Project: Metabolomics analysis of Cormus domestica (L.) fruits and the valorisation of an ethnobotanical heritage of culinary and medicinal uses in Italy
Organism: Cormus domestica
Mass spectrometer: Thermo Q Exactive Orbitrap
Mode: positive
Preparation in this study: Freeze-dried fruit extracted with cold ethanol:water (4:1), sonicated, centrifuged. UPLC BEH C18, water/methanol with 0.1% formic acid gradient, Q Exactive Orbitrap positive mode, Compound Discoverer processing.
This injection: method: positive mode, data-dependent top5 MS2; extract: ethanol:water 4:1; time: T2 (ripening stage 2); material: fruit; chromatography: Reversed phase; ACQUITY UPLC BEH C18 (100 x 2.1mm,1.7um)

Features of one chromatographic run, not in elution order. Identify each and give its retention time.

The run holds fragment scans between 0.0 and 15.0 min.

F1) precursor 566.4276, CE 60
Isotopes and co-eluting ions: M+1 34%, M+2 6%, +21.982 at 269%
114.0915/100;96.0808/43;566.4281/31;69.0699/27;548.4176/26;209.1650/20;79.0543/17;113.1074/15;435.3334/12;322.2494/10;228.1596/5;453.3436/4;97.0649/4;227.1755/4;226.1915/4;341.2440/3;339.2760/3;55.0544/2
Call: Ion formula probably C30H56N5O5+. Likely class: Lactams. (p = 0.59). Elutes at 5.9 min.
Peak assignments: 566.4281 C30H56N5O5+ (precursor); 548.4176 C30H54N5O4+ (loss of H2O); 435.3334 C24H43N4O3+; 322.2494 C18H32N3O2+; 228.1596 C12H22NO3+; 209.1650 C12H21N2O+; 114.0915 C6H12NO+; 113.1074 C6H13N2+; 96.0808 C6H10N+; 79.0543 C6H7+; 69.0699 C5H9+

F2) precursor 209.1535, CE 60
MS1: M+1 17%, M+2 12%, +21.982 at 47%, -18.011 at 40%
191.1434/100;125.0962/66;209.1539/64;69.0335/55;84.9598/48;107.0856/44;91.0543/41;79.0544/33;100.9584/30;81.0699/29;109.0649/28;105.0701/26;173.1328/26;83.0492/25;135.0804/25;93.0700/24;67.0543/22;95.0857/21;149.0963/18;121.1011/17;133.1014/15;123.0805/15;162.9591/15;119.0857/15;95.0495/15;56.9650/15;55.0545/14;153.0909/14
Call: Ion C13H21O2+, likely [M+H]+ of C13H20O2; structure open. (p = 0.74). Elutes at 6.7 min.
Peak assignments: 209.1539 C13H21O2+ (precursor); 191.1434 C13H19O+ (loss of H2O); 173.1328 C13H17+ (loss of 2 H2O); 153.0909 C9H13O2+ (loss of C4H8); 149.0963 C10H13O+ (loss of C3H8O); 135.0804 C9H11O+ (loss of C4H10O); 133.1014 C10H13+ (loss of C3H8O2); 125.0962 C8H13O+ (loss of C5H8O); 123.0805 C8H11O+ (loss of C5H10O); 121.1011 C9H13+ (loss of C4H8O2); 119.0857 C9H11+ (loss of C4H10O2); 109.0649 C7H9O+; 107.0856 C8H11+; 105.0701 C8H9+; 95.0857 C7H11+; 95.0495 C6H7O+; 93.0700 C7H9+; 91.0543 C7H7+; 83.0492 C5H7O+; 81.0699 C6H9+; 79.0544 C6H7+; 69.0335 C4H5O+; 67.0543 C5H7+; 55.0545 C4H7+

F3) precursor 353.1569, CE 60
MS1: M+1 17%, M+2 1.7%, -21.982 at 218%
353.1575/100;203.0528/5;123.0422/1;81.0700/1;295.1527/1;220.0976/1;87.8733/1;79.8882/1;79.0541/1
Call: Ion formula C16H26NaO7+; adduct and structure open. (p = 0.94). Elutes at 6.0 min.
Ranked candidates for C16H26O7 [M+Na]+: CC(C)C12CC1C(C)(OC1OC(CO)C(O)C(O)C1O)CC2=O: 0.16; 6-Hydroxyfenchone glucoside, CC1(C)C(=O)C2(C)CC1CC2OC1OC(CO)C(O)C(O)C1O: 0.08; Iridodial glucoside, CC1=COC(OC2OC(CO)C(O)C(O)C2O)C2C(C)CCC12: 0.06; not listed: 0.70
Peak assignments: 353.1575 C16H26NaO7+ (precursor); 295.1527 C14H24NaO5+ (loss of C2H2O2); 203.0528 C6H12NaO6+; 123.0422 C5H8NaO2+; 81.0700 C6H9+; 79.0541 C6H7+

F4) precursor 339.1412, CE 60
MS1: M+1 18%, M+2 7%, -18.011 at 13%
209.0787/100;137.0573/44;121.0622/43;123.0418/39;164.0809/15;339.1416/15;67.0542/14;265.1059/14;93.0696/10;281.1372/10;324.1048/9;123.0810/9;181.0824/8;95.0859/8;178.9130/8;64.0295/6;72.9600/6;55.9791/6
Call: Ion C15H24NaO7+, likely [M+Na]+ of C15H24O7; structure open. (p = 0.90). Elutes at 6.5 min.
Peak assignments: 339.1416 C15H24NaO7+ (precursor); 281.1372 C13H22NaO5+ (loss of C2H2O2); 265.1059 C12H18NaO5+ (loss of C3H6O2); 209.0787 C9H14NaO4+; 137.0573 C6H10NaO2+; 123.0810 C8H11O+; 123.0418 C5H8NaO2+; 121.0622 C6H10NaO+; 95.0859 C7H11+; 93.0696 C7H9+; 67.0542 C5H7+

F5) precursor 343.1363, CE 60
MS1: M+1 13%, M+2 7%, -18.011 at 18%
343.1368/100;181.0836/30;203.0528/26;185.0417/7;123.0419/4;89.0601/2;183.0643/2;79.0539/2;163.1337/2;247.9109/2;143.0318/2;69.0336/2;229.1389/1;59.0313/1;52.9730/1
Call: Ion C14H24NaO8+, likely [M+Na]+ of C14H24O8; structure open. (p = 0.98). Elutes at 5.4 min.
Peak assignments: 343.1368 C14H24NaO8+ (precursor); 203.0528 C6H12NaO6+; 185.0417 C6H10NaO5+; 181.0836 C8H14NaO3+; 163.1337 C8H19O3+; 143.0318 C4H8NaO4+; 123.0419 C5H8NaO2+; 89.0601 C4H9O2+; 79.0539 C6H7+; 69.0336 C4H5O+

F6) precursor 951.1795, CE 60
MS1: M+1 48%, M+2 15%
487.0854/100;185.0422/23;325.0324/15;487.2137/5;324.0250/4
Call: Ion formula C42H40NaO24+; adduct and structure open. Likely class: Flavonoids. (p = 0.98). Elutes at 5.5 min.
Peak assignments: 487.0854 C21H20NaO12+; 325.0324 C15H10NaO7+; 185.0422 C6H10NaO5+

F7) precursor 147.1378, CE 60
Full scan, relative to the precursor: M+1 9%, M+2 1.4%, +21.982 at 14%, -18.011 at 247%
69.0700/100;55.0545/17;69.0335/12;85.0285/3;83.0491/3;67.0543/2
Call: Ion C8H19O2+, likely [M+H]+ of C8H18O2; structure open. (p = 0.99). Elutes at 6.1 min.
Ranked candidates for C8H18O2 [M+H]+: 1,8-Octanediol, OCCCCCCCCO: 0.14; Etohexadiol, CCCC(O)C(CC)CO: 0.05; octane-1,7-diol, CC(O)CCCCCCO: 0.04; not listed: 0.77
Peak assignments: 69.0700 C5H9+ (loss of C3H10O2); 55.0545 C4H7+ (loss of C4H12O2)

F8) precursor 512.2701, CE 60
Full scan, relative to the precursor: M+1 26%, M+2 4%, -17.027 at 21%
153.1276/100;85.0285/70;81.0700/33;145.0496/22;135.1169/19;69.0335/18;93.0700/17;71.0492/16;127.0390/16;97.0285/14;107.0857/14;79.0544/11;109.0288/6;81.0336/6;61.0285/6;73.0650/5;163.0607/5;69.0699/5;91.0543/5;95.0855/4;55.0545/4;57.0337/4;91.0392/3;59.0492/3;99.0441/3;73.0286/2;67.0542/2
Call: Ion C22H42NO12+, likely [M+NH4]+ of C22H38O12; structure open. (p = 0.95). Elutes at 5.8 min.
Peak assignments: 163.0607 C6H11O5+; 153.1276 C10H17O+; 145.0496 C6H9O4+; 135.1169 C10H15+; 127.0390 C6H7O3+; 109.0288 C6H5O2+; 107.0857 C8H11+; 97.0285 C5H5O2+; 95.0855 C7H11+; 93.0700 C7H9+; 91.0543 C7H7+; 85.0285 C4H5O2+; 81.0700 C6H9+; 81.0336 C5H5O+; 79.0544 C6H7+; 73.0650 C4H9O+; 71.0492 C4H7O+; 69.0699 C5H9+; 69.0335 C4H5O+; 61.0285 C2H5O2+

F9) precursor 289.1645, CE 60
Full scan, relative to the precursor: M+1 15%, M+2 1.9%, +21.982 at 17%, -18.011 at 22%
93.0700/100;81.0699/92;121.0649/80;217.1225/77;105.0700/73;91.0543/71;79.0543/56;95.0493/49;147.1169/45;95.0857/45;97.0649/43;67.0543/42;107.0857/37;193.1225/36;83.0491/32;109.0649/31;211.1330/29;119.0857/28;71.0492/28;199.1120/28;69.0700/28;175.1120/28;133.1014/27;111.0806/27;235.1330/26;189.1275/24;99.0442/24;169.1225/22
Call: Ion C14H25O6+, likely [M+H]+ of C14H24O6; structure open. (p = 0.94). Elutes at 5.9 min.
Ranked candidates for C14H24O6 [M+H]+: 3,10-dihydroxy-4,9-dimethyldodec-6-enedioic acid, CC(CC=CCC(C)C(O)CC(=O)O)C(O)CC(=O)O: 0.30; not listed: 0.70
Peak assignments: 235.1330 C14H19O3+ (loss of 3 H2O); 217.1225 C14H17O2+ (loss of H8O4); 211.1330 C12H19O3+ (loss of C2H6O3); 199.1120 C14H15O+ (loss of H10O5); 193.1225 C12H17O2+ (loss of C2H8O4); 189.1275 C13H17O+; 175.1120 C12H15O+; 169.1225 C10H17O2+; 147.1169 C11H15+; 133.1014 C10H13+; 121.0649 C8H9O+; 119.0857 C9H11+; 111.0806 C7H11O+; 109.0649 C7H9O+; 107.0857 C8H11+; 105.0700 C8H9+; 99.0442 C5H7O2+; 97.0649 C6H9O+; 95.0857 C7H11+; 95.0493 C6H7O+; 93.0700 C7H9+; 91.0543 C7H7+; 83.0491 C5H7O+; 81.0699 C6H9+; 79.0543 C6H7+; 71.0492 C4H7O+; 69.0700 C5H9+; 67.0543 C5H7+

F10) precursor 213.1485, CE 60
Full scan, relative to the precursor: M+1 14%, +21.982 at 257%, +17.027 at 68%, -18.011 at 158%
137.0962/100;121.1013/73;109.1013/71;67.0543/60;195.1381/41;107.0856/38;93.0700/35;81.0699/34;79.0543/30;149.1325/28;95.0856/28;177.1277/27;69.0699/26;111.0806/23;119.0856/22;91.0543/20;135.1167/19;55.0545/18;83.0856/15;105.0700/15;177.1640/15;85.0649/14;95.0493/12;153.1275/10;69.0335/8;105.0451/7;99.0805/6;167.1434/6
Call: Ion formula C12H21O3+; adduct and structure open. (p = 1.00). Elutes at 6.2 min.
Peak assignments: 195.1381 C12H19O2+ (loss of H2O); 177.1277 C12H17O+ (loss of 2 H2O); 167.1434 C11H19O+ (loss of CH2O2); 153.1275 C10H17O+ (loss of C2H4O2); 149.1325 C11H17+ (loss of CH2O2 + H2O); 137.0962 C9H13O+ (loss of C3H8O2); 135.1167 C10H15+ (loss of C2H6O3); 121.1013 C9H13+ (loss of C3H8O3); 119.0856 C9H11+ (loss of C3H10O3); 111.0806 C7H11O+; 109.1013 C8H13+; 107.0856 C8H11+; 105.0700 C8H9+; 99.0805 C6H11O+; 95.0856 C7H11+; 95.0493 C6H7O+; 93.0700 C7H9+; 91.0543 C7H7+; 85.0649 C5H9O+; 83.0856 C6H11+; 81.0699 C6H9+; 79.0543 C6H7+; 69.0699 C5H9+; 69.0335 C4H5O+; 67.0543 C5H7+; 55.0545 C4H7+

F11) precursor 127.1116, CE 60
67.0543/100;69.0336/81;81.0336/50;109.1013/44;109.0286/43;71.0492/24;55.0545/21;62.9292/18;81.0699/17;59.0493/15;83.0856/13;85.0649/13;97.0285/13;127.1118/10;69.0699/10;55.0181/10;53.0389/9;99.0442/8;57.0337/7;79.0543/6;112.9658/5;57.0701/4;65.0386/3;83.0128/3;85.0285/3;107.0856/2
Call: Ion formula C8H15O+; adduct and structure open. (p = 1.00). Elutes at 5.7 min.
Peak assignments: 127.1118 C8H15O+ (precursor); 109.1013 C8H13+ (loss of H2O); 85.0649 C5H9O+ (loss of C3H6); 83.0856 C6H11+ (loss of C2H4O); 81.0699 C6H9+ (loss of C2H6O); 79.0543 C6H7+ (loss of C2H8O); 71.0492 C4H7O+ (loss of C4H8); 69.0699 C5H9+ (loss of C3H6O); 69.0336 C4H5O+ (loss of C4H10); 67.0543 C5H7+ (loss of C3H8O); 59.0493 C3H7O+ (loss of C5H8); 57.0337 C3H5O+ (loss of C5H10); 55.0545 C4H7+ (loss of C4H8O); 55.0181 C3H3O+ (loss of C5H12); 53.0389 C4H5+ (loss of C4H10O)

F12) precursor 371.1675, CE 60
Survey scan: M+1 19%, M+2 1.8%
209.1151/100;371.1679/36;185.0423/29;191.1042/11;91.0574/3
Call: Ion C16H28NaO8+, likely [M+Na]+ of C16H28O8; structure open. (p = 0.98). Elutes at 5.7 min.
Peak assignments: 371.1679 C16H28NaO8+ (precursor); 209.1151 C10H18NaO3+; 191.1042 C10H16NaO2+; 185.0423 C6H10NaO5+

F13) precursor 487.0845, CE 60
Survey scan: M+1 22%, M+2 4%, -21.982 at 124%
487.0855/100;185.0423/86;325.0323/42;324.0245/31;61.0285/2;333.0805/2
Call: Ion formula C21H20NaO12+; adduct and structure open. Likely class: Flavonoids. (p = 1.00). Elutes at 5.5 min.
Peak assignments: 487.0855 C21H20NaO12+ (precursor); 325.0323 C15H10NaO7+; 324.0245 C15H9NaO7+•; 185.0423 C6H10NaO5+

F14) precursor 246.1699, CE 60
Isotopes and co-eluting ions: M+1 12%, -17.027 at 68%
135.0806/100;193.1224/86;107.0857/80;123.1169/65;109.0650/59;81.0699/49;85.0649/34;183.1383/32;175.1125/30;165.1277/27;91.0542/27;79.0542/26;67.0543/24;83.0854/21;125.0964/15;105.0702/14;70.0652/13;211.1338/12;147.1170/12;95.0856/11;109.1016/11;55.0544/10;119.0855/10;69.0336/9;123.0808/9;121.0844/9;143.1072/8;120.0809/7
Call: Ion formula C12H24NO4+; adduct and structure open. (p = 1.00). Elutes at 5.5 min.
Peak assignments: 211.1338 C12H19O3+ (loss of H2O + NH3); 193.1224 C12H17O2+ (loss of 2 H2O + NH3); 183.1383 C11H19O2+ (loss of CH5NO2); 175.1125 C12H15O+ (loss of H9NO3); 165.1277 C11H17O+ (loss of CH7NO3); 147.1170 C11H15+ (loss of CH9NO4); 143.1072 C8H15O2+; 135.0806 C9H11O+; 125.0964 C8H13O+; 123.1169 C9H15+; 123.0808 C8H11O+; 119.0855 C9H11+; 109.1016 C8H13+; 109.0650 C7H9O+; 107.0857 C8H11+; 105.0702 C8H9+; 95.0856 C7H11+; 91.0542 C7H7+; 85.0649 C5H9O+; 83.0854 C6H11+; 81.0699 C6H9+; 79.0542 C6H7+; 69.0336 C4H5O+; 67.0543 C5H7+; 55.0544 C4H7+

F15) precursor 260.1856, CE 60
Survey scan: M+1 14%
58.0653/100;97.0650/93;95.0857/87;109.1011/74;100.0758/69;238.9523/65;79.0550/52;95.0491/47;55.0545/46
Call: Ion formula C13H26NO4+; adduct and structure open. (p = 0.98). Elutes at 5.5 min.
Peak assignments: 109.1011 C8H13+; 97.0650 C6H9O+; 95.0857 C7H11+; 95.0491 C6H7O+; 79.0550 C6H7+; 55.0545 C4H7+

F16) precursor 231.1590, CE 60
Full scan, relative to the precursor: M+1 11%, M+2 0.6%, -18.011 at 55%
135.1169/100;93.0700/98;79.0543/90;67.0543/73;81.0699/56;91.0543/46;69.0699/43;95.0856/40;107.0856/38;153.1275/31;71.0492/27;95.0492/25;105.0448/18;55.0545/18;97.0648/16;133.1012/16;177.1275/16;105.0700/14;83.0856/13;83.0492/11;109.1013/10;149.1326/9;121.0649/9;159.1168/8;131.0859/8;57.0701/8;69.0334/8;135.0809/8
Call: Ion C12H23O4+, likely [M+H]+ of C12H22O4; structure open. (p = 0.91). Elutes at 5.7 min.
Peak assignments: 177.1275 C12H17O+ (loss of 3 H2O); 159.1168 C12H15+ (loss of H8O4); 153.1275 C10H17O+ (loss of C2H6O3); 149.1326 C11H17+ (loss of CH6O4); 135.1169 C10H15+ (loss of C2H8O4); 135.0809 C9H11O+ (loss of C3H12O3); 133.1012 C10H13+ (loss of C2H10O4); 131.0859 C10H11+; 121.0649 C8H9O+; 109.1013 C8H13+; 107.0856 C8H11+; 105.0700 C8H9+; 97.0648 C6H9O+; 95.0856 C7H11+; 95.0492 C6H7O+; 93.0700 C7H9+; 91.0543 C7H7+; 83.0856 C6H11+; 83.0492 C5H7O+; 81.0699 C6H9+; 79.0543 C6H7+; 71.0492 C4H7O+; 69.0699 C5H9+; 69.0334 C4H5O+; 67.0543 C5H7+; 57.0701 C4H9+; 55.0545 C4H7+

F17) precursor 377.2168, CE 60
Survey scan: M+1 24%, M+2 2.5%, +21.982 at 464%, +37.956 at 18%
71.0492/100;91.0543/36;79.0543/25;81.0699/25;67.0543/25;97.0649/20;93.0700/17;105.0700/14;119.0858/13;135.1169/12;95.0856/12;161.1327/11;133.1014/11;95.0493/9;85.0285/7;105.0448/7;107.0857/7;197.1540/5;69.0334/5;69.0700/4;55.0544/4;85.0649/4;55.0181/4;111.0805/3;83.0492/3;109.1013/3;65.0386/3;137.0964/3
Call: Ion C18H33O8+, likely [M+H]+ of C18H32O8; structure open. (p = 0.95). Elutes at 5.4 min.
Peak assignments: 197.1540 C12H21O2+; 161.1327 C12H17+; 135.1169 C10H15+; 133.1014 C10H13+; 119.0858 C9H11+; 107.0857 C8H11+; 105.0700 C8H9+; 97.0649 C6H9O+; 95.0856 C7H11+; 95.0493 C6H7O+; 93.0700 C7H9+; 91.0543 C7H7+; 85.0649 C5H9O+; 85.0285 C4H5O2+; 81.0699 C6H9+; 79.0543 C6H7+; 71.0492 C4H7O+; 69.0700 C5H9+; 69.0334 C4H5O+; 67.0543 C5H7+; 55.0544 C4H7+

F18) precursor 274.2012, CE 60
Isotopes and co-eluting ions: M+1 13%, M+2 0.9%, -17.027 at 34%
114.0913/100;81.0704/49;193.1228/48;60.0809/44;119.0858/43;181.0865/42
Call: Ion formula probably C14H28NO4+. (p = 0.85). Elutes at 5.5 min.
Peak assignments: 193.1228 C12H17O2+ (loss of C2H11NO2); 119.0858 C9H11+; 114.0913 C6H12NO+; 81.0704 C6H9+; 60.0809 C3H10N+

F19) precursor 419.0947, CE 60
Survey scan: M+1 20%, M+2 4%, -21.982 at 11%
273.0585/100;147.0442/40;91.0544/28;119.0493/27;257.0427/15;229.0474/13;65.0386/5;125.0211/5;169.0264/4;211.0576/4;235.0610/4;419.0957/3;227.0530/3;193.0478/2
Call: Ion C18H20NaO10+, likely [M+Na]+ of C18H20O10; structure open. (p = 0.94). Elutes at 5.8 min.
Peak assignments: 419.0957 C18H20NaO10+ (precursor); 273.0585 C9H14NaO8+; 257.0427 C12H10NaO5+; 229.0474 C11H10NaO4+; 211.0576 C8H12NaO5+; 169.0264 C9H6NaO2+; 147.0442 C9H7O2+; 125.0211 C4H6NaO3+; 119.0493 C8H7O+; 91.0544 C7H7+; 65.0386 C5H5+

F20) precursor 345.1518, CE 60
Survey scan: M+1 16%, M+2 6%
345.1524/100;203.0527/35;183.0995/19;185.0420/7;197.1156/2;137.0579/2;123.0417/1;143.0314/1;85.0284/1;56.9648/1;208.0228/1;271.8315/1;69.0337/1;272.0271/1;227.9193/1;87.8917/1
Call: Ion C14H26NaO8+, likely [M+Na]+ of C14H26O8; structure open. (p = 0.97). Elutes at 6.1 min.
Ranked candidates for C14H26O8 [M+Na]+: CCCCCC(CC(=O)O)OC1OC(CO)C(O)C(O)C1O: 0.14; not listed: 0.86
Peak assignments: 345.1524 C14H26NaO8+ (precursor); 203.0527 C6H12NaO6+; 197.1156 C9H18NaO3+; 185.0420 C6H10NaO5+; 183.0995 C8H16NaO3+; 137.0579 C6H10NaO2+; 123.0417 C5H8NaO2+

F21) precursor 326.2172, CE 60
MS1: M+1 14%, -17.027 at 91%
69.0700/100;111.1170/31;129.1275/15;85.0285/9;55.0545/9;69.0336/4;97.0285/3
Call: Ion C14H32NO7+, likely [M+NH4]+ of C14H28O7; structure open. (p = 0.98). Elutes at 6.1 min.
Peak assignments: 129.1275 C8H17O+; 111.1170 C8H15+; 85.0285 C4H5O2+; 69.0700 C5H9+; 55.0545 C4H7+
